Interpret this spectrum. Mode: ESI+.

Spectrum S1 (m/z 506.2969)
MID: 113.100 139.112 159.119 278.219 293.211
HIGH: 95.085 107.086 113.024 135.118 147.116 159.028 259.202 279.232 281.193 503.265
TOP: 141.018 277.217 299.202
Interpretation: Likely formula C24H40O10 ([M+NH4]+, ion C24H44NO10+). Eluted at 292 s.
Annotated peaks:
  m/z 95.085 C7H11+
  m/z 107.086 C8H11+
  m/z 113.024 C5H5O3+
  m/z 135.118 C10H15+
  m/z 139.112 C9H15O+
  m/z 141.018 C6H5O4+
  m/z 147.116 C11H15+
  m/z 277.217 C18H29O2+
  m/z 279.232 C18H31O2+

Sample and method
Species: Homo sapiens
MS platform: maXis
Material: urine
Treatment: storage in fridge for 24 hours
Project: Urine Storage Study 5.16.22
Keywords: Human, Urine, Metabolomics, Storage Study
